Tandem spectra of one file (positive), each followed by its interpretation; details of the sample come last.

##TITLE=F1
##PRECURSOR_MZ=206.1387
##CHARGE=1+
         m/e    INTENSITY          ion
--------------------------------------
      70.066            9 C4H8N+ (loss of C5H12O4)
      74.061           39 C3H8NO+ (loss of C6H12O3)
      88.076           12 C4H10NO+ (loss of C5H10O3)
      98.061           53 C5H8NO+ (loss of C4H12O3)
      99.045           29 C5H7O2+ (loss of C4H13NO2)
     100.076            9 C5H10NO+ (loss of C4H10O3)
     112.076           16 C6H10NO+ (loss of C3H10O3)
     113.060           11 C6H9O2+ (loss of C3H11NO2)
     114.092           10 C6H12NO+ (loss of C3H8O3)
     116.071           10 C5H10NO2+ (loss of C4H10O2)
     118.087           75 C5H12NO2+ (loss of C4H8O2)
     128.071           13 C6H10NO2+ (loss of C3H10O2)
     132.102           10 C6H14NO2+ (loss of C3H6O2)
     142.086           31 C7H12NO2+ (loss of C2H8O2)
     156.102            9 C8H14NO2+ (loss of CH6O2)
     174.113           56 C8H16NO3+ (loss of CH4O)
     188.092            9
     206.139          100 C9H20NO4+ (precursor)
ID: Ion formula C9H20NO4+; adduct and structure open. Confidence 1.00. RT = 49 s

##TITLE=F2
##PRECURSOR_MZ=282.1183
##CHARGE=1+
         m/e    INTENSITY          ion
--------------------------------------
      60.045            9    C2H6NO+
      74.061           18    C3H8NO+
      85.029            7 C4H5O2+ (loss of C6H15NO6)
      98.060            6 C5H8NO+ (loss of C5H12O7)
     102.055           25 C4H8NO2+ (loss of C6H12O6)
     103.039            7 C4H7O3+ (loss of C6H13NO5)
     116.071            8 C5H10NO2+ (loss of C5H10O6)
     120.066           37 C4H10NO3+ (loss of C6H10O5)
     132.102           16 C6H14NO2+ (loss of C4H6O6)
     196.061            6 C9H10NO4+ (loss of CH10O4)
     214.071            7 C9H12NO5+ (loss of CH8O3)
     228.087            5 C10H14NO5+ (loss of 3 H2O)
     232.082           26 C9H14NO6+ (loss of CH6O2)
     246.097           24 C10H16NO6+ (loss of 2 H2O)
     250.092           30 C9H16NO7+ (loss of CH4O)
     259.040            7
     264.108           52 C10H18NO7+ (loss of H2O)
     282.119          100 C10H20NO8+ (precursor)
ID: C10H20NO8+; most likely C10H19NO8 as [M+H]+. No structure assigned. Confidence 0.97. RT = 48 s

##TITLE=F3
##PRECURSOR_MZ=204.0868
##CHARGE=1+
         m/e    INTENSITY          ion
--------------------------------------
      60.045            4 C2H6NO+ (loss of C6H8O4)
      68.050            2
      84.045           14 C4H6NO+ (loss of C4H8O4)
      96.045            7 C5H6NO+ (loss of C3H8O4)
      97.029            4 C5H5O2+ (loss of C3H9NO3)
      98.061           10 C5H8NO+ (loss of C3H6O4)
     109.029            3
     126.055           44 C6H8NO2+ (loss of C2H6O3)
     127.039            3
     130.086            2
     138.055          100 C7H8NO2+ (loss of CH6O3)
     144.066           33 C6H10NO3+ (loss of C2H4O2)
     163.018            3
     163.044            3
     168.066           21 C8H10NO3+ (loss of 2 H2O)
     181.029            2
     186.076           14 C8H12NO4+ (loss of H2O)
     204.087           11 C8H14NO5+ (precursor)
ID: Ion formula C8H14NO5+; adduct and structure open. Class: Organooxygen compounds. Possibly formed in the source. Confidence 1.00. RT = 54 s

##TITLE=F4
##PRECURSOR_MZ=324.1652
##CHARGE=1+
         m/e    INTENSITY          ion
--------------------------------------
      60.045           19    C2H6NO+
      72.045           15    C3H6NO+
      74.061           17    C3H8NO+
      84.045           27    C4H6NO+
      84.081           10    C5H10N+
      85.029           15    C4H5O2+
      87.045            9    C4H7O2+
      98.060           11    C5H8NO+
     104.071            9  C4H10NO2+
     128.071           10 C6H10NO2+ (loss of C7H16O6)
     130.086           47 C6H12NO2+ (loss of C7H14O6)
     146.081           70 C6H12NO3+ (loss of C7H14O5)
     160.097           12 C7H14NO3+ (loss of C6H12O5)
     162.076           55 C6H12NO4+ (loss of C7H14O4)
     274.128           14 C12H20NO6+ (loss of CH6O2)
     292.139           45 C12H22NO7+ (loss of CH4O)
     306.155           36 C13H24NO7+ (loss of H2O)
     324.165          100 C13H26NO8+ (precursor)
ID: Ion formula C13H26NO8+; adduct and structure open. Class: Organooxygen compounds. Confidence 0.99. RT = 49 s

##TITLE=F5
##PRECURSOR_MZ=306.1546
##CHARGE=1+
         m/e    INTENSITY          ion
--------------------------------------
      58.066           11     C3H8N+
      60.045           13    C2H6NO+
      70.066           27     C4H8N+
      74.061           17    C3H8NO+
      99.045           14    C5H7O2+
     102.055           20   C4H8NO2+
     104.071            9  C4H10NO2+
     130.086           58 C6H12NO2+ (loss of C7H12O5)
     137.060           18 C8H9O2+ (loss of C5H15NO5)
     160.097            9 C7H14NO3+ (loss of C6H10O4)
     162.076           48 C6H12NO4+ (loss of C7H12O3)
     175.108           20
     203.102           18
     219.097            9
     219.903           25
     274.129            8 C12H20NO6+ (loss of CH4O)
     288.144           12
     306.154          100 C13H24NO7+ (precursor)
ID: Best ion formula, uncertain: C13H24NO7+. Confidence 0.65. RT = 50 s

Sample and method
Source given for the study: Synechococcus and Environmental
MS platform: Q-Exactive HF
Preparation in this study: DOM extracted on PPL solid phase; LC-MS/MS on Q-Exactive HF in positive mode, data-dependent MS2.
Run details: method: Q-Exactive HF, positive mode, MS2
Study: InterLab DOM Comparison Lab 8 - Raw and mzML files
